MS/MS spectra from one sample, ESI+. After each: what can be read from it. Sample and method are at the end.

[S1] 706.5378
184.0733 = 100 <C5H15NO4P+>
Result: [M+H]+ of PC 30:0, C38H76NO8P.

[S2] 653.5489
57.0701 = 16 <C4H9+> | 67.0544 = 15 <C5H7+> | 69.0700 = 5 <C5H9+> | 71.0857 = 13 <C5H11+> | 79.0543 = 3 <C6H7+> | 81.0698 = 18 <C6H9+> | 83.0854 = 9 <C6H11+> | 85.1011 = 16 <C6H13+> | 87.8977 = 3 | 91.0543 = 15 <C7H7+> | 93.0697 = 5 <C7H9+> | 95.0853 = 31 <C7H11+> | 97.1012 = 10 <C7H13+> | 105.0701 = 10 <C8H9+> | 107.0859 = 5 <C8H11+> | 109.1011 = 15 <C8H13+> | 111.1170 = 4 <C8H15+> | 117.0697 = 6 <C9H9+> | 119.0853 = 11 <C9H11+> | 121.1013 = 5 <C9H13+> | 123.1163 = 5 <C9H15+> | 131.0855 = 10 <C10H11+> | 133.1013 = 4 <C10H13+> | 143.0857 = 3 <C11H11+> | 145.1015 = 5 <C11H13+> | 159.1169 = 5 <C12H15+> | 341.3015 = 3 | 653.5495 = 100 <precursor>
Result: Composition C43H73O4+; not identified further. Class: Glycerolipids.

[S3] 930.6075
69.8953 = 4 | 124.8599 = 5 | 140.1601 = 5 | 370.4070 = 6 | 450.7815 = 6 | 465.6766 = 6 | 653.5471 = 100 <C36H78O7P+> | 709.3754 = 7
Result: PI 40:5, C49H85O13P, [M+NH4]+; phosphatidylinositol by its class-specific fragments.

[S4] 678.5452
184.0733 = 100 <C5H15NO4P+>
Result: Lipid: PC O-29:0 (C37H76NO7P, [M+H]+). Only the total of carbons and double bonds is known.

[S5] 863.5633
81.0699 = 4 | 83.0856 = 5 <C6H11+> | 95.0855 = 6 <C7H11+> | 97.1011 = 4 <C7H13+> | 109.1013 = 4 | 121.1011 = 4 | 135.1171 = 4 | 184.0730 = 7 | 265.2520 = 8 <C18H33O+> | 603.5345 = 100 <C39H71O4+>
Result: C45H84O13P+; most likely C45H83O13P as [M+H]+. No structure assigned. Class: Glycerophospholipids.

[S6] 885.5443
283.0187 = 100 <C6H13NaO9P+> | 603.5348 = 15 | 625.5161 = 7 | 885.5517 = 9 <precursor>
Result: C45H83NaO13P+; most likely C45H83O13P as [M+Na]+. No structure assigned.

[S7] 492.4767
236.2372 = 44 <C16H30N+> | 252.2684 = 11 <C17H34N+> | 264.2683 = 100 <C18H34N+> | 282.2797 = 14 <C18H36NO+> | 492.4769 = 8 <precursor>
Result: Lipid: Cer 32:1;O2 (C32H63NO3, [M+H-H2O]+).

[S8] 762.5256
81.0699 = 4 | 83.0855 = 3 | 95.0856 = 5 <C7H11+> | 97.1012 = 4 <C7H13+> | 237.2213 = 5 <C16H29O+> | 324.2526 = 3 | 577.5190 = 100 <C37H69O4+>
Result: Lipid: PS 34:1 (C40H76NO10P, [M+H]+).

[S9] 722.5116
67.0544 = 11 <C5H7+> | 79.0543 = 4 <C6H7+> | 81.0697 = 8 <C6H9+> | 91.0541 = 14 <C7H7+> | 93.0700 = 9 <C7H9+> | 95.0853 = 11 <C7H11+> | 97.0649 = 5 <C6H9O+> | 105.0698 = 5 <C8H9+> | 107.0858 = 10 <C8H11+> | 109.1009 = 3 | 117.0696 = 4 | 119.0854 = 13 <C9H11+> | 121.1012 = 11 <C9H13+> | 129.0543 = 12 <C6H9O3+> | 129.0699 = 4 | 131.0856 = 5 <C10H11+> | 133.1010 = 5 <C10H13+> | 145.1012 = 10 <C11H13+> | 147.1167 = 5 <C11H15+> | 159.1169 = 5 <C12H15+> | 173.1328 = 4 <C13H17+> | 184.0734 = 4 <C5H15NO4P+> | 201.1639 = 5 <C15H21+> | 266.2847 = 9 <C18H36N+> | 267.2105 = 3 | 279.2687 = 9 <C19H35O+> | 359.2579 = 100 <C23H35O3+> | 364.2605 = 56 <C18H39NO4P+>
Result: Composition C41H73NO7P+; not identified further. Class: Glycerophospholipids.

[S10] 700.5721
252.2683 = 7 <C17H34N+> | 264.2684 = 100 <C18H34N+> | 282.2794 = 8 <C18H36NO+> | 502.4989 = 9 <C34H64NO+> | 520.5093 = 21 <C34H66NO2+> | 682.5618 = 8 <C40H76NO7+>
Result: HexCer 18:1;O2/16:0, C40H77NO8, [M+H]+; hexosylceramide by its class-specific fragments.

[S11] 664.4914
71.0856 = 6 <C5H11+> | 95.0854 = 3 | 523.4713 = 100 <C33H63O4+> | 549.4862 = 14
Result: phosphatidylethanolamine; PE 30:0; C35H70NO8P; [M+H]+.

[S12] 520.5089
252.2685 = 8 <C17H34N+> | 263.2563 = 4 | 264.2683 = 100 <C18H34N+> | 282.2789 = 15 <C18H36NO+> | 502.4957 = 4 | 520.5079 = 8 <precursor>
Result: Composition C34H66NO2+; not identified further. Class: Sphingolipids.

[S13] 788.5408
69.0700 = 3 | 81.0699 = 4 | 83.0855 = 4 <C6H11+> | 95.0855 = 5 <C7H11+> | 97.1012 = 4 | 109.1011 = 3 | 121.1011 = 4 | 135.1168 = 3 | 265.2522 = 10 <C18H33O+> | 339.2890 = 5 <C21H39O3+> | 352.2844 = 4 | 603.5346 = 100 <C39H71O4+> | 604.5372 = 6
Result: [M+H]+ of PS 36:2, C42H78NO10P (rule-based lipid annotation).

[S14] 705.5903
184.0732 = 100 <C5H15NO4P+>
Result: Composition C39H82N2O6P+; not identified further.

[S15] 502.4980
202.2172 = 4 <C12H28NO+> | 264.2685 = 100 <C18H34N+> | 266.3088 = 4 | 502.4984 = 15 <precursor>
Result: Composition C34H64NO+; not identified further.

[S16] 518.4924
250.2525 = 9 <C17H32N+> | 262.2527 = 100 <C18H32N+> | 280.2631 = 14 <C18H34NO+> | 518.4940 = 6 <precursor>
Result: Composition C34H64NO2+; not identified further. Class: Sphingolipids.

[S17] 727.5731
53.9086 = 3 | 86.0964 = 19 <C5H12N+> | 146.9819 = 22 <C2H5NaO4P+> | 544.5063 = 77 <C34H67NNaO2+> | 596.9298 = 4 | 668.5000 = 100 <C36H72NNaO6P+> | 727.5704 = 28 <precursor>
Result: C39H81N2NaO6P+; most likely C39H81N2O6P as [M+Na]+. No structure assigned. Class: Sphingolipids.

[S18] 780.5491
86.0965 = 31 <C5H12N+> | 146.9817 = 98 <C2H5NaO4P+> | 184.0731 = 41 | 575.5039 = 25 <C37H67O4+> | 597.3905 = 4 | 597.4856 = 100 | 721.4800 = 53 <C39H71NaO8P+> | 780.5509 = 38 <precursor>
Result: C42H80NNaO8P+; most likely C42H80NO8P as [M+Na]+. No structure assigned.

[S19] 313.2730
55.9089 = 3 | 57.0337 = 3 <C3H5O+> | 57.0702 = 21 <C4H9+> | 66.0688 = 3 | 71.0856 = 19 <C5H11+> | 81.0697 = 4 <C6H9+> | 83.0856 = 4 <C6H11+> | 85.1012 = 5 <C6H13+> | 109.1010 = 4 <C8H13+> | 126.9252 = 3 | 193.0285 = 3 | 257.2479 = 5 <C16H33O2+> | 291.2567 = 4 | 313.2737 = 100 <precursor>
Result: Composition C19H37O3+; not identified further. May be an in-source fragment.

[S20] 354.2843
59.0494 = 10 <C3H7O+> | 103.0753 = 100 <C5H11O2+> | 119.0702 = 4 <C5H11O3+> | 175.1329 = 4
Result: C17H40NO6+; most likely C17H36O6 as [M+NH4]+. No structure assigned. Class: Organooxygen compounds.
Structure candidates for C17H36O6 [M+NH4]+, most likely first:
  CCCCOCCOCCOCOCCOCCOCCCC 0.42
  other 0.58

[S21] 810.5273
184.0733 = 100 | 185.0770 = 24 | 186.0785 = 6 | 207.9980 = 30 <C3H8NNaO6P+> | 603.5392 = 5
Result: Composition C42H78NNaO10P+; not identified further. Another ion of the same compound would help confirm this.

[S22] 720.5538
184.0733 = 100 <C5H15NO4P+> | 720.5535 = 3 <precursor>
Result: Composition C39H79NO8P+; not identified further. Class: Glycerophospholipids.

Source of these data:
Sample origin: Homo sapiens
MS platform: Thermo Q Exactive Orbitrap
Genotype: THEM6 knockout 1 (CRISPR)
Material: prostate cancer cells
Strain: 22Rv1
Extract: butanol-methanol 1:1
This injection: chromatography: Reversed phase; Acquity CSH C18 (100 x 2.1mm, 1.7um); condition: 22rv1_T6_KO1
Title: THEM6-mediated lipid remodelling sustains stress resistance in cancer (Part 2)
